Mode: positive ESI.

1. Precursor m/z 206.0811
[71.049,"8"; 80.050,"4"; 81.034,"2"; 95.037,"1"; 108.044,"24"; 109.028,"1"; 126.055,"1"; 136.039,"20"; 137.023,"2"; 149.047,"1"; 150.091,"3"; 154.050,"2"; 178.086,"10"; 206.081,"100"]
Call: Ion formula C11H12NO3+; adduct and structure open. Eluted at 172 s.
Peaks: 206.081 precursor; 178.086 C10H12NO2+; 154.050 C7H8NO3+; 150.091 C9H12NO+; 137.023 C7H5O3+; 136.039 C7H6NO2+; 109.028 C6H5O2+; 108.044 C6H6NO+; 81.034 C5H5O+; 80.050 C5H6N+; 71.049 C4H7O+

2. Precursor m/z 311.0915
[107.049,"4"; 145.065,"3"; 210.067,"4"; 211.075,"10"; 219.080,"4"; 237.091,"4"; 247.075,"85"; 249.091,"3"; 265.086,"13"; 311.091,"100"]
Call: C18H15O5+; most likely C18H14O5 as [M+H]+. No structure assigned. Eluted at 176 s.
Peaks: 311.091 precursor; 265.086 C17H13O3+; 247.075 C17H11O2+; 237.091 C16H13O2+; 219.080 C16H11O+; 211.075 C14H11O2+; 107.049 C7H7O+

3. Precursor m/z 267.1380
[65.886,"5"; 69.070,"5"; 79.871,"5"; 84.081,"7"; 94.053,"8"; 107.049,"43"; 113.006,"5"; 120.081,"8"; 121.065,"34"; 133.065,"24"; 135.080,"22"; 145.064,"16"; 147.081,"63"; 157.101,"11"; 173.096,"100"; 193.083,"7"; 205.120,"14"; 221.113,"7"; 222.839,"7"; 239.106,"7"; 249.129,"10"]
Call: Ion formula C18H19O2+; adduct and structure open. Eluted at 178 s.
Peaks: 239.106 C16H15O2+; 173.096 C12H13O+; 157.101 C12H13+; 147.081 C10H11O+; 145.064 C10H9O+; 135.080 C9H11O+; 133.065 C9H9O+; 121.065 C8H9O+; 107.049 C7H7O+; 69.070 C5H9+

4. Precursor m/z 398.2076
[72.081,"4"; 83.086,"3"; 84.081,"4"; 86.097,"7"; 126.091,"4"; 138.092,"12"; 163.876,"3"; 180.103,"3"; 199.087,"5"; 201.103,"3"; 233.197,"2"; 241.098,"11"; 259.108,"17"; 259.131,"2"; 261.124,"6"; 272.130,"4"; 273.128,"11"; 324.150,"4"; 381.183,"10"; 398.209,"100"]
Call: C22H28N3O4+; most likely C22H27N3O4 as [M+H]+. No structure assigned. Eluted at 179 s.
Peaks: 398.209 precursor; 273.128 C20H17O+; 261.124 C14H17N2O3+; 259.131 C14H17N3O2+•; 259.108 C14H15N2O3+; 241.098 C14H13N2O2+; 201.103 C12H13N2O+; 199.087 C12H11N2O+; 180.103 C10H14NO2+; 138.092 C8H12NO+; 126.091 C7H12NO+; 86.097 C5H12N+; 84.081 C5H10N+; 83.086 C6H11+; 72.081 C4H10N+

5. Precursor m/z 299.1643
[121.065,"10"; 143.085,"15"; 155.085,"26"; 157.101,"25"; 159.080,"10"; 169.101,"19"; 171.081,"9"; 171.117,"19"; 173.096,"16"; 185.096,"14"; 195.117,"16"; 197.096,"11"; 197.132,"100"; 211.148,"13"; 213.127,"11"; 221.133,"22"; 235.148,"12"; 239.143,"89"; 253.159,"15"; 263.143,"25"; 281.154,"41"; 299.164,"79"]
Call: Ion formula C19H23O3+; adduct and structure open. Eluted at 179 s.
Peaks: 299.164 precursor; 281.154 C19H21O2+; 263.143 C19H19O+; 253.159 C18H21O+; 239.143 C17H19O+; 235.148 C18H19+; 221.133 C17H17+; 213.127 C15H17O+; 211.148 C16H19+; 197.132 C15H17+; 197.096 C14H13O+; 195.117 C15H15+; 185.096 C13H13O+; 173.096 C12H13O+; 171.117 C13H15+; 171.081 C12H11O+; 169.101 C13H13+; 159.080 C11H11O+; 157.101 C12H13+; 155.085 C12H11+; 143.085 C11H11+; 121.065 C8H9O+

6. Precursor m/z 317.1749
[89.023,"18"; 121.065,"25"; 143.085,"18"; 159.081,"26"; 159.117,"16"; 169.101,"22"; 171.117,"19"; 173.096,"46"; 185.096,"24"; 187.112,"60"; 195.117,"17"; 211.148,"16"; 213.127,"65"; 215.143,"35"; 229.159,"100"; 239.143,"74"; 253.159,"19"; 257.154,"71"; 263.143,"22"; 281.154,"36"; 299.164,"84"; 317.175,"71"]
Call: Ion formula C19H25O4+; adduct and structure open. Eluted at 179 s.
Peaks: 317.175 precursor; 299.164 C19H23O3+; 281.154 C19H21O2+; 263.143 C19H19O+; 257.154 C17H21O2+; 253.159 C18H21O+; 239.143 C17H19O+; 229.159 C16H21O+; 215.143 C15H19O+; 213.127 C15H17O+; 211.148 C16H19+; 195.117 C15H15+; 187.112 C13H15O+; 185.096 C13H13O+; 173.096 C12H13O+; 171.117 C13H15+; 169.101 C13H13+; 159.117 C12H15+; 159.081 C11H11O+; 143.085 C11H11+; 121.065 C8H9O+; 89.023 C3H5O3+

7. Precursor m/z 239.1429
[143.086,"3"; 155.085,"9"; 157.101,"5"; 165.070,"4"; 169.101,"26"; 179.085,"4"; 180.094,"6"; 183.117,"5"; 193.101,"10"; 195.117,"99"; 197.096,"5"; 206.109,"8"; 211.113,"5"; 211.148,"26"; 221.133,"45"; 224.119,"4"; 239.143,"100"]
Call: Ion formula C17H19O+; adduct and structure open. Co-elutes with scan 5, which gives this ion as a fragment: possibly formed in the source. Eluted at 180 s.
Peaks: 239.143 precursor; 221.133 C17H17+; 211.148 C16H19+; 197.096 C14H13O+; 195.117 C15H15+; 193.101 C15H13+; 183.117 C14H15+; 179.085 C14H11+; 169.101 C13H13+; 157.101 C12H13+; 155.085 C12H11+

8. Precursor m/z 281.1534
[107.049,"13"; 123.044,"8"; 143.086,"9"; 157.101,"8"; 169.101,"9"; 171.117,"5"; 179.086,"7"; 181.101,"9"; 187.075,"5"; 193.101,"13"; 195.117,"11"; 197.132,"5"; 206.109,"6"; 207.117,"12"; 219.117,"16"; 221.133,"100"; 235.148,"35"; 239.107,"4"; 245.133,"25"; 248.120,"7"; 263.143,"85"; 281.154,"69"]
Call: Ion formula C19H21O2+; adduct and structure open. May be an in-source fragment of scan 5. Eluted at 181 s.
Peaks: 281.154 precursor; 263.143 C19H19O+; 245.133 C19H17+; 239.107 C16H15O2+; 235.148 C18H19+; 221.133 C17H17+; 219.117 C17H15+; 207.117 C16H15+; 197.132 C15H17+; 195.117 C15H15+; 193.101 C15H13+; 187.075 C12H11O2+; 181.101 C14H13+; 179.086 C14H11+; 171.117 C13H15+; 169.101 C13H13+; 157.101 C12H13+; 143.086 C11H11+; 123.044 C7H7O2+; 107.049 C7H7O+

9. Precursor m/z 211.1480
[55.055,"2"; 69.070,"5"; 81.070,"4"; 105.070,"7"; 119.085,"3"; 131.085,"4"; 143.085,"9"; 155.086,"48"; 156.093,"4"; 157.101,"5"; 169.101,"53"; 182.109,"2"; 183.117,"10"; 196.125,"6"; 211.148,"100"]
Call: Ion formula C16H19+; adduct and structure open. Co-elutes with scan 6, which gives this ion as a fragment: possibly formed in the source. Eluted at 181 s.
Peaks: 211.148 precursor; 196.125 C15H16+•; 183.117 C14H15+; 169.101 C13H13+; 157.101 C12H13+; 155.086 C12H11+; 143.085 C11H11+; 131.085 C10H11+; 119.085 C9H11+; 105.070 C8H9+; 81.070 C6H9+; 69.070 C5H9+; 55.055 C4H7+

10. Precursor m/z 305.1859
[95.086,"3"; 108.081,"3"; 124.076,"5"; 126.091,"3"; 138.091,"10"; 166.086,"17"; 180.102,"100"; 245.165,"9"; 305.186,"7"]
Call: Ion formula C17H25N2O3+; adduct and structure open. Eluted at 181 s.
Peaks: 305.186 precursor; 245.165 C15H21N2O+; 180.102 C10H14NO2+; 166.086 C9H12NO2+; 138.091 C8H12NO+; 124.076 C7H10NO+

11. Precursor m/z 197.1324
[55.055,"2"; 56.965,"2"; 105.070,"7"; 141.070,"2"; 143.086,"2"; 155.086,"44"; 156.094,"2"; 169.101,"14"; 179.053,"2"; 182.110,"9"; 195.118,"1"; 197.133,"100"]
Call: Ion formula C15H17+; adduct and structure open. May be an in-source fragment of scan 5. Eluted at 181 s.
Peaks: 197.133 precursor; 182.110 C14H14+•; 169.101 C13H13+; 155.086 C12H11+; 143.086 C11H11+; 105.070 C8H9+; 55.055 C4H7+

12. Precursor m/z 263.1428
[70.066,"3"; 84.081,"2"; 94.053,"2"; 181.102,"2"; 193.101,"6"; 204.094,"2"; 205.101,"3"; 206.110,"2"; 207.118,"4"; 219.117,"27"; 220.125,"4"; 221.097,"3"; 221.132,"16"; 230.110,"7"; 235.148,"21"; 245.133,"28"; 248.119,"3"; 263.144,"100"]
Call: The ion is best explained as C19H19O+. Co-elutes with scan 6, which gives this ion as a fragment: possibly formed in the source. Eluted at 182 s.
Peaks: 263.144 precursor; 248.119 C18H16O+•; 245.133 C19H17+; 235.148 C18H19+; 230.110 C18H14+•; 221.132 C17H17+; 221.097 C16H13O+; 220.125 C17H16+•; 219.117 C17H15+; 207.118 C16H15+; 205.101 C16H13+; 193.101 C15H13+; 181.102 C14H13+

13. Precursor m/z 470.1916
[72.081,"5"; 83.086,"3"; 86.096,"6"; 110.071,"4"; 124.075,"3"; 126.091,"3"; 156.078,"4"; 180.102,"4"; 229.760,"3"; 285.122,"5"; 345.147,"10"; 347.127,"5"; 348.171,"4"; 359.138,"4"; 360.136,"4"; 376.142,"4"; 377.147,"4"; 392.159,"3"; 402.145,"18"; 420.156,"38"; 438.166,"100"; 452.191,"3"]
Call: C24H28N3O7+; most likely C24H27N3O7 as [M+H]+. No structure assigned. Eluted at 183 s.
Peaks: 438.166 C23H24N3O6+; 420.156 C23H22N3O5+; 402.145 C23H20N3O4+; 347.127 C22H19O4+; 180.102 C10H14NO2+; 110.071 C5H8N3+; 86.096 C5H12N+; 72.081 C4H10N+

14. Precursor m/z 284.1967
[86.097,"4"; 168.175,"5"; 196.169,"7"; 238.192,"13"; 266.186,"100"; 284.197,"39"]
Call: Ion formula C14H26N3O3+; adduct and structure open. Eluted at 183 s.
Peaks: 284.197 precursor; 266.186 C14H24N3O2+; 238.192 C13H24N3O+; 196.169 C12H22NO+; 168.175 C11H22N+

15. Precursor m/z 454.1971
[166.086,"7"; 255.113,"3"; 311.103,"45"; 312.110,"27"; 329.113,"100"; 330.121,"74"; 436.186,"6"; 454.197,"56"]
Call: Ion C24H28N3O6+; neutral C24H27N3O6, RDBE 13; structure open. Eluted at 184 s.
Peaks: 454.197 precursor; 436.186 C24H26N3O5+; 330.121 C17H18N2O5+•; 329.113 C17H17N2O5+; 312.110 C17H16N2O4+•; 311.103 C17H15N2O4+; 166.086 C9H12NO2+

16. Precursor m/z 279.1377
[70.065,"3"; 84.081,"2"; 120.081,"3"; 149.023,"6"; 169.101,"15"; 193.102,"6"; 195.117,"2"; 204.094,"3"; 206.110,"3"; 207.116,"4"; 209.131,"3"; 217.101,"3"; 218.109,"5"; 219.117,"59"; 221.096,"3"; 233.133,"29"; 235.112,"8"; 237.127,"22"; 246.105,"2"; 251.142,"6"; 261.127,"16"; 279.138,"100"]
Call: Ion formula C19H19O2+; adduct and structure open. Possibly formed in the source. Eluted at 184 s.
Peaks: 279.138 precursor; 261.127 C19H17O+; 237.127 C17H17O+; 235.112 C17H15O+; 233.133 C18H17+; 221.096 C16H13O+; 219.117 C17H15+; 217.101 C17H13+; 207.116 C16H15+; 193.102 C15H13+; 169.101 C13H13+

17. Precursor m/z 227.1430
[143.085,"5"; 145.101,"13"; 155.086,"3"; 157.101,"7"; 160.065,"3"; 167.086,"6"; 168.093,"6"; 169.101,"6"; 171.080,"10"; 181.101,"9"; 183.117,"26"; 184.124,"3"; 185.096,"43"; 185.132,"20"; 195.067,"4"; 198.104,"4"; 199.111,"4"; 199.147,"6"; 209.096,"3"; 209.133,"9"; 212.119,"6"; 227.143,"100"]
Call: Ion formula C16H19O+; adduct and structure open. Eluted at 185 s.
Peaks: 227.143 precursor; 212.119 C15H16O+•; 209.133 C16H17+; 199.147 C15H19+; 199.111 C14H15O+; 185.132 C14H17+; 185.096 C13H13O+; 183.117 C14H15+; 181.101 C14H13+; 171.080 C12H11O+; 169.101 C13H13+; 168.093 C13H12+•; 167.086 C13H11+; 157.101 C12H13+; 155.086 C12H11+; 145.101 C11H13+; 143.085 C11H11+

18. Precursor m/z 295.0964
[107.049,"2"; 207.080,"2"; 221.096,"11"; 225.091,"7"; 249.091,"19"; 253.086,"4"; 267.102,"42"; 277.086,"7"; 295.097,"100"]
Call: Ion formula C18H15O4+; adduct and structure open. Eluted at 185 s.
Peaks: 295.097 precursor; 277.086 C18H13O3+; 267.102 C17H15O3+; 253.086 C16H13O3+; 249.091 C17H13O2+; 225.091 C15H13O2+; 221.096 C16H13O+; 107.049 C7H7O+

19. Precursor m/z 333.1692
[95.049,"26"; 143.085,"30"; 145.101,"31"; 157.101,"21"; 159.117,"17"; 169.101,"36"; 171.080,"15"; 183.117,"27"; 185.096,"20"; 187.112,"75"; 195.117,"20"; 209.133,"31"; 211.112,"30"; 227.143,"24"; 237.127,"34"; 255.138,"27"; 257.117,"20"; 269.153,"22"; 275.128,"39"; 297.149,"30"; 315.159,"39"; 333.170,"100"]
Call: Ion formula C19H25O5+; adduct and structure open. Eluted at 185 s.
Peaks: 333.170 precursor; 315.159 C19H23O4+; 297.149 C19H21O3+; 275.128 C16H19O4+; 269.153 C18H21O2+; 257.117 C16H17O3+; 255.138 C17H19O2+; 237.127 C17H17O+; 227.143 C16H19O+; 211.112 C15H15O+; 209.133 C16H17+; 195.117 C15H15+; 187.112 C13H15O+; 185.096 C13H13O+; 183.117 C14H15+; 171.080 C12H11O+; 169.101 C13H13+; 159.117 C12H15+; 157.101 C12H13+; 145.101 C11H13+; 143.085 C11H11+; 95.049 C6H7O+

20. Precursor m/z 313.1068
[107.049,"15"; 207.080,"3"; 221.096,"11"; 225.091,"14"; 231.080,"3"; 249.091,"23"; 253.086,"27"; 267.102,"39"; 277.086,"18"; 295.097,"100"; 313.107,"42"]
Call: C18H17O5+; most likely C18H16O5 as [M+H]+. No structure assigned. Eluted at 185 s.
Peaks: 313.107 precursor; 295.097 C18H15O4+; 277.086 C18H13O3+; 267.102 C17H15O3+; 253.086 C16H13O3+; 249.091 C17H13O2+; 225.091 C15H13O2+; 221.096 C16H13O+; 107.049 C7H7O+

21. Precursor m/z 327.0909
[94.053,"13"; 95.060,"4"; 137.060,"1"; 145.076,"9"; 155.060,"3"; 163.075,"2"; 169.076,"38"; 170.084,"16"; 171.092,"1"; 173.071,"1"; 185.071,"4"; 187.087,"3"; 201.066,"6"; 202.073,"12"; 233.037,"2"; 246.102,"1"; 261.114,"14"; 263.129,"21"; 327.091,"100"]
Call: C16H15N4O2S+; most likely C16H14N4O2S as [M+H]+. No structure assigned. Eluted at 186 s.
Peaks: 327.091 precursor; 263.129 C16H15N4+; 261.114 C16H13N4+; 233.037 C11H9N2O2S+; 202.073 C11H10N2O2+•; 201.066 C11H9N2O2+; 187.087 C11H11N2O+; 185.071 C11H9N2O+; 170.084 C11H10N2+•; 163.075 C10H11O2+; 145.076 C9H9N2+; 95.060 C5H7N2+; 94.053 C5H6N2+•

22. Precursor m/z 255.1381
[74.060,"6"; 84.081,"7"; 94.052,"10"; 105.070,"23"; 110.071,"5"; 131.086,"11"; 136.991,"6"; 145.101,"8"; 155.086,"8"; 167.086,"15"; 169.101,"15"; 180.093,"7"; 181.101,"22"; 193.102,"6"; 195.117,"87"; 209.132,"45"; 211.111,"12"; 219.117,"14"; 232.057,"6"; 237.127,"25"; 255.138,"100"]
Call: Ion formula C17H19O2+; adduct and structure open. Possibly formed in the source. Co-elutes with scan 19, which gives this ion as a fragment: possibly formed in the source. Eluted at 187 s.
Peaks: 255.138 precursor; 237.127 C17H17O+; 219.117 C17H15+; 211.111 C15H15O+; 209.132 C16H17+; 195.117 C15H15+; 193.102 C15H13+; 181.101 C14H13+; 169.101 C13H13+; 167.086 C13H11+; 155.086 C12H11+; 145.101 C11H13+; 131.086 C10H11+; 105.070 C8H9+

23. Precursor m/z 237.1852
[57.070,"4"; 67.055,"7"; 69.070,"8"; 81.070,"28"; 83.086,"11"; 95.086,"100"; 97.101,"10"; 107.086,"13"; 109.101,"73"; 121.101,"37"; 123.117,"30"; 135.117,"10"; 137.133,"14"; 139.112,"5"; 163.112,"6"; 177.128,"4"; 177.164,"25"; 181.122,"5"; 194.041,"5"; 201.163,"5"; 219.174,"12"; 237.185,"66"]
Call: Ion formula C15H25O2+; adduct and structure open. Eluted at 188 s.
Peaks: 237.185 precursor; 219.174 C15H23O+; 181.122 C11H17O2+; 177.164 C13H21+; 177.128 C12H17O+; 163.112 C11H15O+; 139.112 C9H15O+; 137.133 C10H17+; 135.117 C10H15+; 123.117 C9H15+; 121.101 C9H13+; 109.101 C8H13+; 107.086 C8H11+; 97.101 C7H13+; 95.086 C7H11+; 83.086 C6H11+; 81.070 C6H9+; 69.070 C5H9+; 67.055 C5H7+; 57.070 C4H9+

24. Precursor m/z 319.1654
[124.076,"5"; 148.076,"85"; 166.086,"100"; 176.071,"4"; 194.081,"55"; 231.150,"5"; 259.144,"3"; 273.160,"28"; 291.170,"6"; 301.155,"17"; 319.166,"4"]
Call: C17H23N2O4+; most likely C17H22N2O4 as [M+H]+. No structure assigned. Eluted at 190 s.
Peaks: 319.166 precursor; 301.155 C17H21N2O3+; 291.170 C16H23N2O3+; 273.160 C16H21N2O2+; 231.150 C14H19N2O+; 194.081 C10H12NO3+; 166.086 C9H12NO2+; 148.076 C9H10NO+; 124.076 C7H10NO+

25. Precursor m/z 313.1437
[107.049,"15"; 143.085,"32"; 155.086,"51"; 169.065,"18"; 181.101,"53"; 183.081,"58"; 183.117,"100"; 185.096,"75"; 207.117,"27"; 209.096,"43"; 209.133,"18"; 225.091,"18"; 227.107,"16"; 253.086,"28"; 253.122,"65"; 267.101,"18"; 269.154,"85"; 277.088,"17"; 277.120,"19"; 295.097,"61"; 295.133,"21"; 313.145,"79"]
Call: Ion formula C19H21O4+; adduct and structure open. Eluted at 190 s.
Peaks: 313.145 precursor; 295.133 C19H19O3+; 269.154 C18H21O2+; 267.101 C17H15O3+; 253.122 C17H17O2+; 253.086 C16H13O3+; 227.107 C15H15O2+; 225.091 C15H13O2+; 209.133 C16H17+; 209.096 C15H13O+; 207.117 C16H15+; 185.096 C13H13O+; 183.117 C14H15+; 183.081 C13H11O+; 181.101 C14H13+; 169.065 C12H9O+; 155.086 C12H11+; 143.085 C11H11+; 107.049 C7H7O+

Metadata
Species: Homo sapiens
Instrument: Q Exactive
Study design: Pilot metabolomics of people with rheumatoid arthritis on a diet intervention. Feces, blood plasma and blood serum were sampled before (day -14), at start (day 0) and after (day +14) the diet.
Material: feces
Treatment: Rox diet
Clinical group: rheumatoid arthritis
Time: 14 days after diet start
Title: Pilot Data - Human Rheumatoid arthritis
